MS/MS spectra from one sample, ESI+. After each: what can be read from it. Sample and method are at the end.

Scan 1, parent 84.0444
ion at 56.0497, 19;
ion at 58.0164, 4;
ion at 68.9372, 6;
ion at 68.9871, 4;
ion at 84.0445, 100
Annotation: Likely formula C4H5NO ([M+H]+, ion C4H6NO+). (p = 0.90). Eluted at 7.9 min.

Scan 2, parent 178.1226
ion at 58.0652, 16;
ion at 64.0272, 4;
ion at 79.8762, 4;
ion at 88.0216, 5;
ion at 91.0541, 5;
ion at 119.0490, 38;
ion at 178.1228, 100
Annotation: Composition C11H16NO+; not identified further. (p = 1.00). Eluted at 7.8 min.
Possible structures for C11H16NO [M]+ (probability): (3-formylphenyl)methyl-trimethylazanium, C[N+](C)(C)Cc1cccc(C=O)c1 0.18; (2-formylphenyl)methyl-trimethylazanium, C[N+](C)(C)Cc1ccccc1C=O 0.18; trimethyl(phenacyl)azanium, C[N+](C)(C)CC(=O)c1ccccc1 0.16; (4-formylphenyl)methyl-trimethylazanium, C[N+](C)(C)Cc1ccc(C=O)cc1 0.04; other 0.44

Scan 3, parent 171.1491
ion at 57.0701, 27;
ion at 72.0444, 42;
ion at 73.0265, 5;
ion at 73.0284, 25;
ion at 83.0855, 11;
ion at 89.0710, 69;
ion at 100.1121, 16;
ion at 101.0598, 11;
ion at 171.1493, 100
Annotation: Likely formula C9H18N2O ([M+H]+, ion C9H19N2O+). (p = 0.94). Eluted at 7.8 min.
Possible structures for C9H18N2O [M+H]+ (probability): 3-Cyclohexyl-1,1-dimethylurea, CN(C)C(=O)NC1CCCCC1 0.35; other 0.65

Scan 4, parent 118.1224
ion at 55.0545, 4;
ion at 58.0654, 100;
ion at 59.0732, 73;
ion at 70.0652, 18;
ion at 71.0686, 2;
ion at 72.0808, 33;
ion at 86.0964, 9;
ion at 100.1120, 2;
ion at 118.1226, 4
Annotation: Composition C6H16NO+; not identified further. (p = 1.00). Eluted at 7.7 min.

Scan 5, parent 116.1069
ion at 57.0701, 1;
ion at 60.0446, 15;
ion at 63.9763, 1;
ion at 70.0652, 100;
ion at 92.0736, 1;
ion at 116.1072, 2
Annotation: Composition C6H14NO+; not identified further. (p = 0.99). Eluted at 7.8 min.

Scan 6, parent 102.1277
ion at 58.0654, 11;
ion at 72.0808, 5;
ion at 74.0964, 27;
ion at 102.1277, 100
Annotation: Likely formula C6H15N ([M+H]+, ion C6H16N+). (p = 0.92). Eluted at 7.9 min.
Possible structures for C6H15N [M+H]+ (probability): Triethylamine, CCN(CC)CC 0.45; other 0.55

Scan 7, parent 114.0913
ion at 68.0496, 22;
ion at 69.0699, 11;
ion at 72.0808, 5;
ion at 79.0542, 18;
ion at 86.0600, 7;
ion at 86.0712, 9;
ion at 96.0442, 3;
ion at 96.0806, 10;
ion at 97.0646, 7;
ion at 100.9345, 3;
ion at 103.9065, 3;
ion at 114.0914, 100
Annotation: Likely formula C6H11NO ([M+H]+, ion C6H12NO+). (p = 0.72). Eluted at 7.8 min.
Possible structures (probability): Caprolactam, OC1=NCCCCC1 as [M+H]+ 0.32; Aminocaproic acid, NCCCCCC(=O)O as [M+H-H2O]+ 0.04; other 0.64

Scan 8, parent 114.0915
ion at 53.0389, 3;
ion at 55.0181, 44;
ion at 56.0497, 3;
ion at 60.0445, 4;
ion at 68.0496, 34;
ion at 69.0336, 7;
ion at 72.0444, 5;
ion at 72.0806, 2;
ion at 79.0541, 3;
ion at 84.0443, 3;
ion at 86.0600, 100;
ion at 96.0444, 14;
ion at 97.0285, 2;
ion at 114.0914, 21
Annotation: Likely formula C6H11NO ([M+H]+, ion C6H12NO+). Likely class: Carboxylic acids and derivatives. (p = 0.91). Eluted at 7.7 min.
Possible structures for C6H11NO [M+H]+ (probability): Caprolactam, OC1=NCCCCC1 0.11; hex-5-enamide, C=CCCCC(N)=O 0.04; 2-cyclobutylacetamide, NC(=O)CC1CCC1 0.04; other 0.81

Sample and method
Sample origin: Komagataella phaffii
MS platform: Q Exactive HF
Method: HILIC BEH Amide, positive mode, Q Exactive HF, ddMS2
Study: Komagataella phaffii metabolites BEH Amide 10mM HCOONH4 17min
Accession: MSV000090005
